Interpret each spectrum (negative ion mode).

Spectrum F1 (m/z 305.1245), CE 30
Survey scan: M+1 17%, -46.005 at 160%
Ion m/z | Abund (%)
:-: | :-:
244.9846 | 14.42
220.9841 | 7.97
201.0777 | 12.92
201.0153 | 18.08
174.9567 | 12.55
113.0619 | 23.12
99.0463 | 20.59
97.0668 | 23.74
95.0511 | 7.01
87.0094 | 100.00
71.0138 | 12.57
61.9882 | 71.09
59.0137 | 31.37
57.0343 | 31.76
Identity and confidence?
The ion is C13H21O8-. Another ion of the same compound would help confirm this. Retention 10.6 min.
Assigned peaks: 57.0343 = C3H5O-; 59.0137 = C2H3O2-; 71.0138 = C3H3O2-; 87.0094 = C3H3O3-; 95.0511 = C6H7O-; 97.0668 = C6H9O-; 113.0619 = C6H9O2-; 201.0777 = C9H13O5-

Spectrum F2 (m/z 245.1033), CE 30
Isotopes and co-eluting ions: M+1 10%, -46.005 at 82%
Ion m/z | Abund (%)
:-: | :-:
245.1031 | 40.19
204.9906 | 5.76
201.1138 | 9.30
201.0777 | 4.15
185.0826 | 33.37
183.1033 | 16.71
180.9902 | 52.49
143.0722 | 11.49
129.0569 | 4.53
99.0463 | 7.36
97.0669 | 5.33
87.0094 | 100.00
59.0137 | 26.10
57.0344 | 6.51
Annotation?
The ion is C11H17O6-. Retention 6.5 min.
Assigned peaks: 57.0344 = C3H5O-; 59.0137 = C2H3O2-; 87.0094 = C3H3O3-; 97.0669 = C6H9O-; 143.0722 = C7H11O3-; 183.1033 = C10H15O3-; 185.0826 = C9H13O4-; 201.0777 = C9H13O5-; 201.1138 = C10H17O4-; 245.1031 = C11H17O6- (precursor)

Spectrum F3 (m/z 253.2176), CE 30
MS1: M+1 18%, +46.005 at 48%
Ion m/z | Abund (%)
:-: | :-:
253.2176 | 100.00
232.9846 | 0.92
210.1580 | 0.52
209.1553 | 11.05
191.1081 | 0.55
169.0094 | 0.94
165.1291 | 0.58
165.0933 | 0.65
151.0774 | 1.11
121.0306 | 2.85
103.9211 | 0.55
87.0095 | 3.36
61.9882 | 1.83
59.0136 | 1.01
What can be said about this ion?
The ion is C16H29O2-. Retention 6.8 min.
Assigned peaks: 59.0136 = C2H3O2-; 165.1291 = C11H17O-; 209.1553 = C13H21O2-; 253.2176 = C16H29O2- (precursor)

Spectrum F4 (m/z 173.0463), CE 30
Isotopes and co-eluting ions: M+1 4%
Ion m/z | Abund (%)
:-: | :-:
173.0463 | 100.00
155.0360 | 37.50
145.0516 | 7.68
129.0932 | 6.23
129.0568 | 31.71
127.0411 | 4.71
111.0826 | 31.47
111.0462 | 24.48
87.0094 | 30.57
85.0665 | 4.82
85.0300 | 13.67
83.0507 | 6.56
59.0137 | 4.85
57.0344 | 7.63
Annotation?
The ion is C7H9O5-. Retention 6.6 min.
Assigned peaks: 57.0344 = C3H5O-; 59.0137 = C2H3O2-; 83.0507 = C5H7O-; 85.0300 = C4H5O2-; 85.0665 = C5H9O-; 87.0094 = C3H3O3-; 111.0462 = C6H7O2-; 127.0411 = C6H7O3-; 129.0568 = C6H9O3-; 145.0516 = C6H9O4-; 155.0360 = C7H7O4-; 173.0463 = C7H9O5- (precursor)

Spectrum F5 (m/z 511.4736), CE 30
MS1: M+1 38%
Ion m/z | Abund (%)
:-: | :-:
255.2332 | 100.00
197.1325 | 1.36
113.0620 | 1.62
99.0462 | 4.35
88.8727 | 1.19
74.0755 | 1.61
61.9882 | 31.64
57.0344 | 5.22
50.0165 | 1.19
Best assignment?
The ion is C32H63O4-. Retention 10.6 min.
Assigned peaks: 57.0344 = C3H5O-; 99.0462 = C5H7O2-; 255.2332 = C16H31O2-

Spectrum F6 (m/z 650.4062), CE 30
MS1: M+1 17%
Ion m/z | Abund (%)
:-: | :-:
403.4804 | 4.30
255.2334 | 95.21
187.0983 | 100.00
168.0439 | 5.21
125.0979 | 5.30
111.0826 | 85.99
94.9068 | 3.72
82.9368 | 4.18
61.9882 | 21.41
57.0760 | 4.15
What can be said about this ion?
The ion is C32H61NO10P-. Likely class: Glycerophospholipids. Retention 5.3 min.
Assigned peaks: 111.0826 = C7H11O-; 125.0979 = C8H13O-; 168.0439 = C4H11NO4P-; 187.0983 = C9H15O4-; 255.2334 = C16H31O2-

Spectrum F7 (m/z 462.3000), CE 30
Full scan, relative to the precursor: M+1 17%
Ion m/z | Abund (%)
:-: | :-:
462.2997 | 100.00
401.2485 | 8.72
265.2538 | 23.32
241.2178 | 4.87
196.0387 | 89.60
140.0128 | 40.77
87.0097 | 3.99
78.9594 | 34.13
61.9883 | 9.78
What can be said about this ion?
The ion is C23H45NO6P-. Retention 6.0 min.
Assigned peaks: 78.9594 = O3P-; 87.0097 = C3H3O3-; 140.0128 = C2H7NO4P-; 196.0387 = C5H11NO5P-; 241.2178 = C15H29O2-; 265.2538 = C18H33O-; 462.2997 = C23H45NO6P- (precursor)

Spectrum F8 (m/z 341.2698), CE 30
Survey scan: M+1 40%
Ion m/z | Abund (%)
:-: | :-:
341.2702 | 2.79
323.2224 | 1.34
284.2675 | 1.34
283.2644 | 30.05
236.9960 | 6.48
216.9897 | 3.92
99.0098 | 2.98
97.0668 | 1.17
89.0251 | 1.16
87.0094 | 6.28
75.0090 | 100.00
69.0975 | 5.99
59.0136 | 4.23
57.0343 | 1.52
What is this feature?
Ion C20H37O4-, likely [M-H]- of C20H38O4; structure open. Retention 11.9 min.
Chance of each structure for C20H38O4 [M-H]-: FAHFA 18:0/2:0, CCCCCCCCCCCCCCCCCC(=O)OCC(=O)O: 9%; (2-hydroxyacetyl) octadecanoate, CCCCCCCCCCCCCCCCCC(=O)OC(=O)CO: 4%; none of these: 87%
Assigned peaks: 59.0136 = C2H3O2-; 75.0090 = C2H3O3-; 87.0094 = C3H3O3-; 283.2644 = C18H35O2-; 341.2702 = C20H37O4- (precursor)

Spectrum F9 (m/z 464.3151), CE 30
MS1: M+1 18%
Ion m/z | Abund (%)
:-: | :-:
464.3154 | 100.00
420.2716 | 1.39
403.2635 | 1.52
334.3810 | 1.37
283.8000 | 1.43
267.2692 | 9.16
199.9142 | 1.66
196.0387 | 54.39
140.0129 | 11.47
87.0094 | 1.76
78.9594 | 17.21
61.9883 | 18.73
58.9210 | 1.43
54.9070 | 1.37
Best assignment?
The ion is C23H47NO6P-. Likely class: Glycerophospholipids. Retention 9.7 min.
Assigned peaks: 78.9594 = O3P-; 140.0129 = C2H7NO4P-; 196.0387 = C5H11NO5P-; 267.2692 = C18H35O-; 464.3154 = C23H47NO6P- (precursor)

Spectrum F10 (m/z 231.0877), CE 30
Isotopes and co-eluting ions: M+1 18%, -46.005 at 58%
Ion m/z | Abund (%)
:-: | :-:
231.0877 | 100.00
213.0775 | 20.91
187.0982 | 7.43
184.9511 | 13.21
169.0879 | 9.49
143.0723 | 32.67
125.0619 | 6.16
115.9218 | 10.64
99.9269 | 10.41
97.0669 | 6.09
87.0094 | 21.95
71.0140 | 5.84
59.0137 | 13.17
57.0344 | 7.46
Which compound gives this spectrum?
The ion is C10H15O6-. Retention 11.9 min.
Assigned peaks: 57.0344 = C3H5O-; 59.0137 = C2H3O2-; 71.0140 = C3H3O2-; 87.0094 = C3H3O3-; 97.0669 = C6H9O-; 125.0619 = C7H9O2-; 143.0723 = C7H11O3-; 169.0879 = C9H13O3-; 187.0982 = C9H15O4-; 213.0775 = C10H13O5-; 231.0877 = C10H15O6- (precursor)

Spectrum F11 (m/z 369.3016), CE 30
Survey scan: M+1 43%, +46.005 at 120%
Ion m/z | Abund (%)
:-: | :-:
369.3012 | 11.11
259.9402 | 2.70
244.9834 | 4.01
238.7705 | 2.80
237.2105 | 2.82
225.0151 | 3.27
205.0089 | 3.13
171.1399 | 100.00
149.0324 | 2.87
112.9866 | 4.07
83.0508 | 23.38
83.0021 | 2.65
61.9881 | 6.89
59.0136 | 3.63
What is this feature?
The ion is C22H41O4-. Retention 12.5 min.
Assigned peaks: 83.0508 = C5H7O-; 171.1399 = C10H19O2-; 369.3012 = C22H41O4- (precursor)

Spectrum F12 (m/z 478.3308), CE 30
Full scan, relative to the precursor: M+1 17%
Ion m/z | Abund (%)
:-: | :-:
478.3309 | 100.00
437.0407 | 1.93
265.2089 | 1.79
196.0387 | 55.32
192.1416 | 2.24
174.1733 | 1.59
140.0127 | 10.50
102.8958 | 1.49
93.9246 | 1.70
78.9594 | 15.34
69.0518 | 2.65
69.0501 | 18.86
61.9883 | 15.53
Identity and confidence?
The ion is C24H49NO6P-. Likely class: Glycerophospholipids. Retention 11.7 min.
Assigned peaks: 78.9594 = O3P-; 140.0127 = C2H7NO4P-; 196.0387 = C5H11NO5P-; 478.3309 = C24H49NO6P- (precursor)

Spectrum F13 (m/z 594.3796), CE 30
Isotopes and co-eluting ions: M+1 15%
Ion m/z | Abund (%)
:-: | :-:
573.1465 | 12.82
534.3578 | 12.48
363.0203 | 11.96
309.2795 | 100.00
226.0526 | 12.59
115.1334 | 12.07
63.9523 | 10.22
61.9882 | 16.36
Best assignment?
Fragments are those of a lysophosphatidylcholine. Mass fits LPC 20:1, C28H56NO7P, as [M+HCOO]-. Retention 7.8 min.
Assigned peaks: 309.2795 = C20H37O2-; 534.3578 = C27H53NO7P-

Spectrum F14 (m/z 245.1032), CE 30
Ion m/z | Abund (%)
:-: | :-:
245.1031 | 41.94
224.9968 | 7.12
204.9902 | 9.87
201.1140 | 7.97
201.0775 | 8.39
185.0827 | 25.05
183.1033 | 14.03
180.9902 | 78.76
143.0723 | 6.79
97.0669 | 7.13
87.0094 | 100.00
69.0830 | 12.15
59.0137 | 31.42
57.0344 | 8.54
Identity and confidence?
The ion is C11H17O6-. Retention 7.6 min.
Assigned peaks: 57.0344 = C3H5O-; 59.0137 = C2H3O2-; 87.0094 = C3H3O3-; 97.0669 = C6H9O-; 143.0723 = C7H11O3-; 183.1033 = C10H15O3-; 185.0827 = C9H13O4-; 201.0775 = C9H13O5-; 201.1140 = C10H17O4-; 245.1031 = C11H17O6- (precursor)

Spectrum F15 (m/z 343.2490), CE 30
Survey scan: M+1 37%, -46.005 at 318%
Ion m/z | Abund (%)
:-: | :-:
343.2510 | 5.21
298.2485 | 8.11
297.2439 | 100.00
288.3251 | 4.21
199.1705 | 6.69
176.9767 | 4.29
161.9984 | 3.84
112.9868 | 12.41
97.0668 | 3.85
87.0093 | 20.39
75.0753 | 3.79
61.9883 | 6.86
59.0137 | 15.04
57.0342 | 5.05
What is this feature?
The ion is C19H35O5-. Retention 4.6 min.
Assigned peaks: 57.0342 = C3H5O-; 59.0137 = C2H3O2-; 87.0093 = C3H3O3-; 199.1705 = C12H23O2-; 297.2439 = C18H33O3-; 343.2510 = C19H35O5- (precursor)

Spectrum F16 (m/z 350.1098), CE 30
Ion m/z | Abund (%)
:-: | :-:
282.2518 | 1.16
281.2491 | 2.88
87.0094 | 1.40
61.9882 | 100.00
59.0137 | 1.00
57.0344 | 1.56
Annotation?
Level 4: C13H20NO10-. Retention 10.7 min.

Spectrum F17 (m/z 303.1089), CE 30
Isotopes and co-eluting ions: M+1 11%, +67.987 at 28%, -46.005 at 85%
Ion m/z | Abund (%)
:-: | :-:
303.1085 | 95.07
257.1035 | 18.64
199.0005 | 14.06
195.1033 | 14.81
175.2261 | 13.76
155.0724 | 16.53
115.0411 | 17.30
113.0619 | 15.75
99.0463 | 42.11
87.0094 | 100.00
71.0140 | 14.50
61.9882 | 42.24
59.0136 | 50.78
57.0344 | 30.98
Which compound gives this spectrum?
The ion is C13H19O8-. Retention 4.0 min.
Assigned peaks: 57.0344 = C3H5O-; 59.0136 = C2H3O2-; 71.0140 = C3H3O2-; 87.0094 = C3H3O3-; 115.0411 = C5H7O3-; 155.0724 = C8H11O3-; 195.1033 = C11H15O3-; 257.1035 = C12H17O6-; 303.1085 = C13H19O8- (precursor)

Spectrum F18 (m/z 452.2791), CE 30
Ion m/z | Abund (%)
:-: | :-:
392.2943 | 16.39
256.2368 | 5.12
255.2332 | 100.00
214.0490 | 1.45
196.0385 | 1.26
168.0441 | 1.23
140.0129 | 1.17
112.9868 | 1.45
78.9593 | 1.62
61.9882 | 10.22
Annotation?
[M-H]- of LPE 16:0, C21H44NO7P; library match, given at the level the spectrum supports. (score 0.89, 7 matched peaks). Retention 4.6 min.
Assigned peaks: 78.9593 = O3P-; 140.0129 = C2H7NO4P-; 196.0385 = C5H11NO5P-; 214.0490 = C5H13NO6P-; 255.2332 = C16H31O2-

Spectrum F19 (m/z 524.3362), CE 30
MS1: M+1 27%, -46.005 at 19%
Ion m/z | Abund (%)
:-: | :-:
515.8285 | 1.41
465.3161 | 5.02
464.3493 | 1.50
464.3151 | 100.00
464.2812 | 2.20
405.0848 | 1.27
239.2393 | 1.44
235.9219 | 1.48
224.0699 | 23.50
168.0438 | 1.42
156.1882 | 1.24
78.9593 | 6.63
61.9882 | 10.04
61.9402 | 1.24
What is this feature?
The ion is C25H51NO8P-. Retention 5.4 min.
Assigned peaks: 78.9593 = O3P-; 224.0699 = C7H15NO5P-; 464.3151 = C23H47NO6P-

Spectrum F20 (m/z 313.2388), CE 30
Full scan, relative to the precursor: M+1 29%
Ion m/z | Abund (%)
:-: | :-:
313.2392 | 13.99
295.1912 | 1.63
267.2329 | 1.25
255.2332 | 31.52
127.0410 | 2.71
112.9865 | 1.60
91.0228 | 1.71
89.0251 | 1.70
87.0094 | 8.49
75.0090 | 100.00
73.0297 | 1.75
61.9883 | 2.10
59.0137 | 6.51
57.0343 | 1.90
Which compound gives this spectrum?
Ion C18H33O4-, likely [M-H]- of C18H34O4; structure open. Retention 8.1 min.
Chance of each structure for C18H34O4 [M-H]-: 2-hexadecanoyloxyacetic acid, CCCCCCCCCCCCCCCC(=O)OCC(=O)O: 31%; none of these: 69%
Assigned peaks: 59.0137 = C2H3O2-; 75.0090 = C2H3O3-; 87.0094 = C3H3O3-; 255.2332 = C16H31O2-; 313.2392 = C18H33O4- (precursor)

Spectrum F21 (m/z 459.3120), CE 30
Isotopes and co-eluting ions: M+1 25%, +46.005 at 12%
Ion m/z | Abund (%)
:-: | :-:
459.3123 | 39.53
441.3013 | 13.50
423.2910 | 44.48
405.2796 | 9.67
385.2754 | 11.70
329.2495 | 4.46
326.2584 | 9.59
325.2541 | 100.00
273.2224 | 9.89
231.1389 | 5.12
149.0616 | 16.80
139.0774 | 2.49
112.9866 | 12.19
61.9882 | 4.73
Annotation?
The ion is C28H43O5-. Retention 5.5 min.
Assigned peaks: 149.0616 = C9H9O2-; 231.1389 = C15H19O2-; 273.2224 = C19H29O-; 325.2541 = C23H33O-; 329.2495 = C22H33O2-; 385.2754 = C25H37O3-; 405.2796 = C28H37O2-; 423.2910 = C28H39O3-; 441.3013 = C28H41O4-; 459.3123 = C28H43O5- (precursor)

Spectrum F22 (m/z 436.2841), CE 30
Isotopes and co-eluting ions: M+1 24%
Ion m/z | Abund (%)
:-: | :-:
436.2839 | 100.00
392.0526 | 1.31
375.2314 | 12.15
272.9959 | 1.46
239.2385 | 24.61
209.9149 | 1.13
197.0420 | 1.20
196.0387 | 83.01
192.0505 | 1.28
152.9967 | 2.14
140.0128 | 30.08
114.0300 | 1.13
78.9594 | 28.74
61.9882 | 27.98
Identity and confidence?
The ion is C21H43NO6P-. Retention 5.8 min.
Assigned peaks: 78.9594 = O3P-; 140.0128 = C2H7NO4P-; 196.0387 = C5H11NO5P-; 239.2385 = C16H31O-; 375.2314 = C19H36O5P-; 436.2839 = C21H43NO6P- (precursor)

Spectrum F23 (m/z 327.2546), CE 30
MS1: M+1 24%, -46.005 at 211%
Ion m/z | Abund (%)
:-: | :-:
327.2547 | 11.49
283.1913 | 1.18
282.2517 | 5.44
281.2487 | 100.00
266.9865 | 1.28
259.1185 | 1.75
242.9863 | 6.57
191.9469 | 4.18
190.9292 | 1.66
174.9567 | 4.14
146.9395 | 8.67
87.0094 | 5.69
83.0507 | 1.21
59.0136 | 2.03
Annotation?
The ion is C19H35O4-. Retention 10.9 min.
Assigned peaks: 87.0094 = C3H3O3-; 281.2487 = C18H33O2-; 327.2547 = C19H35O4- (precursor)

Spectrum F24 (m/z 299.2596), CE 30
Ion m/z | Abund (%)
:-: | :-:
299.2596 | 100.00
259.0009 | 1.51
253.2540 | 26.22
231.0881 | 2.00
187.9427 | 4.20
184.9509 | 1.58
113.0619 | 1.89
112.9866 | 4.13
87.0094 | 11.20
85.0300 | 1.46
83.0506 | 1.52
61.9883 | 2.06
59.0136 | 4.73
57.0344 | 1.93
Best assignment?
The ion is C18H35O3-. Retention 10.1 min.
Assigned peaks: 57.0344 = C3H5O-; 59.0136 = C2H3O2-; 83.0506 = C5H7O-; 85.0300 = C4H5O2-; 87.0094 = C3H3O3-; 113.0619 = C6H9O2-; 253.2540 = C17H33O-; 299.2596 = C18H35O3- (precursor)

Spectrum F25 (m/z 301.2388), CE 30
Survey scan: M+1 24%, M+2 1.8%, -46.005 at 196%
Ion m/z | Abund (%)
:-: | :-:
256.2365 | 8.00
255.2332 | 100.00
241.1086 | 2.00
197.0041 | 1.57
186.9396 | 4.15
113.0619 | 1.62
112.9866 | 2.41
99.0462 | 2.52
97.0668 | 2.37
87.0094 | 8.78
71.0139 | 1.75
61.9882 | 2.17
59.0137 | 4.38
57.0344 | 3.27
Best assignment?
The ion is C17H33O4-. Retention 10.6 min.
Assigned peaks: 59.0137 = C2H3O2-; 87.0094 = C3H3O3-; 255.2332 = C16H31O2-

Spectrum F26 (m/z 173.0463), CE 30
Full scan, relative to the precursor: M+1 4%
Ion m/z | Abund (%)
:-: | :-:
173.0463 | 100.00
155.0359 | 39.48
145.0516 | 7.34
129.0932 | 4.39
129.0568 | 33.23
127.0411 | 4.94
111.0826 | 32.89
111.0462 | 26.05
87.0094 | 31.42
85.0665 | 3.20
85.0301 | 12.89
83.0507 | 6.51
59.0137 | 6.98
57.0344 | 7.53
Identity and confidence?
The ion is C7H9O5-. Retention 10.8 min.
Assigned peaks: 57.0344 = C3H5O-; 59.0137 = C2H3O2-; 83.0507 = C5H7O-; 85.0301 = C4H5O2-; 85.0665 = C5H9O-; 87.0094 = C3H3O3-; 111.0462 = C6H7O2-; 127.0411 = C6H7O3-; 129.0568 = C6H9O3-; 145.0516 = C6H9O4-; 155.0359 = C7H7O4-; 173.0463 = C7H9O5- (precursor)

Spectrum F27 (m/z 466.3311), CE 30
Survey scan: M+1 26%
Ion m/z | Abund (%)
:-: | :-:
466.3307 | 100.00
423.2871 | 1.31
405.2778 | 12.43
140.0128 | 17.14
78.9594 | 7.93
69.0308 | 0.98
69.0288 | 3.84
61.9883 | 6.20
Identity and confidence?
The ion is C23H49NO6P-. Retention 10.2 min.
Assigned peaks: 78.9594 = O3P-; 140.0128 = C2H7NO4P-; 405.2778 = C21H42O5P-; 423.2871 = C21H44O6P-; 466.3307 = C23H49NO6P- (precursor)

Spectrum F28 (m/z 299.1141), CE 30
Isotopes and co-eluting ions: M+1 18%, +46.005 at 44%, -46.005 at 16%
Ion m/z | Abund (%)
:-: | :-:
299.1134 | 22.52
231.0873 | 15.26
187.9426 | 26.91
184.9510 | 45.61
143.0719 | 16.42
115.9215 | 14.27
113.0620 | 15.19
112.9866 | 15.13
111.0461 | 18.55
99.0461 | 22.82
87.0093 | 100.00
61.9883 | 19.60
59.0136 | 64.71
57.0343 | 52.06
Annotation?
The ion is C14H19O7-. Retention 8.4 min.
Assigned peaks: 57.0343 = C3H5O-; 59.0136 = C2H3O2-; 87.0093 = C3H3O3-; 99.0461 = C5H7O2-; 111.0461 = C6H7O2-; 143.0719 = C7H11O3-; 231.0873 = C10H15O6-; 299.1134 = C14H19O7- (precursor)

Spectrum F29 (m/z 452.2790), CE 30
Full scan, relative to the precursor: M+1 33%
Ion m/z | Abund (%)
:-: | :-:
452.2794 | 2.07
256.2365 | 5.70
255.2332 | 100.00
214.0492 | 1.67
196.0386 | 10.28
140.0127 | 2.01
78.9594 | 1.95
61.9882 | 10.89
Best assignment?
Lipid: LPE 16:0 (C21H44NO7P, [M-H]-). Retention 5.2 min.
Assigned peaks: 196.0386 = C5H11NO5P-; 255.2332 = C16H31O2-; 452.2794 = C21H43NO7P- (precursor)

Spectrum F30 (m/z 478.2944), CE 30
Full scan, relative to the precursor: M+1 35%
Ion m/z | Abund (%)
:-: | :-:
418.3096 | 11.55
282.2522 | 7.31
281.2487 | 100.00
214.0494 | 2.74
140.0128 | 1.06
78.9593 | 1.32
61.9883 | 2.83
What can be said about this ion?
Fragments are those of a lysophosphatidylethanolamine. Mass fits LPE 18:1, C23H46NO7P, as [M-H]-. Double-bond position and branching are not determined. Retention 4.7 min.
Assigned peaks: 281.2487 = C18H33O2-

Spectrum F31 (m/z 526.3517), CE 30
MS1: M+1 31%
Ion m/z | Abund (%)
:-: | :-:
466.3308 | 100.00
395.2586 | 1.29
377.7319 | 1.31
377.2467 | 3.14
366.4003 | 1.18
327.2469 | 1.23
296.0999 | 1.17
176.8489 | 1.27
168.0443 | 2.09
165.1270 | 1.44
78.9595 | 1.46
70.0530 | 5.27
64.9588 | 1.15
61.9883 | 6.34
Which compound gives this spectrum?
Ion C25H53NO8P-, likely [M+HCOO]- of C24H52NO6P; structure open. Likely class: Glycerophospholipids. Retention 5.7 min.
Assigned peaks: 466.3308 = C23H49NO6P-

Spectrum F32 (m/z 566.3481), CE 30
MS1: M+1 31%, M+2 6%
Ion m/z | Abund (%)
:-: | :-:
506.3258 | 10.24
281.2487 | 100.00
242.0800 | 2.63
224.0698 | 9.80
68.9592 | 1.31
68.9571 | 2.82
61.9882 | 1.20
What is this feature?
lysophosphatidylcholine; LPC 18:1; C26H52NO7P; [M+HCOO]-. Retention 5.0 min.
Assigned peaks: 224.0698 = C7H15NO5P-; 281.2487 = C18H33O2-; 506.3258 = C25H49NO7P-

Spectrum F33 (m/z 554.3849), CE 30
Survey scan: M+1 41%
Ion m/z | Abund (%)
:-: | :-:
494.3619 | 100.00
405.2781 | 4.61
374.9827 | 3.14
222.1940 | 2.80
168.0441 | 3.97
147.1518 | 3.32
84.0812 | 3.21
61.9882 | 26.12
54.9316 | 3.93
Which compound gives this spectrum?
The ion is C27H57NO8P-. Retention 9.7 min.
Assigned peaks: 405.2781 = C21H42O5P-; 494.3619 = C25H53NO6P-

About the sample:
Source: Homo sapiens
Mass spectrometer: Thermo Q Exactive Orbitrap
Preparation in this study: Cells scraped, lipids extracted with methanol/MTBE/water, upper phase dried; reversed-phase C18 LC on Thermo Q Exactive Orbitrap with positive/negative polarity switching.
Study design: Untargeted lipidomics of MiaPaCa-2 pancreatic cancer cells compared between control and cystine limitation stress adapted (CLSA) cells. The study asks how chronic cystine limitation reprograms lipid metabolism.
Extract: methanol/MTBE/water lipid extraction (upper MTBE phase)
Material: pancreatic cancer cells
Strain: MiaPaCa-2
This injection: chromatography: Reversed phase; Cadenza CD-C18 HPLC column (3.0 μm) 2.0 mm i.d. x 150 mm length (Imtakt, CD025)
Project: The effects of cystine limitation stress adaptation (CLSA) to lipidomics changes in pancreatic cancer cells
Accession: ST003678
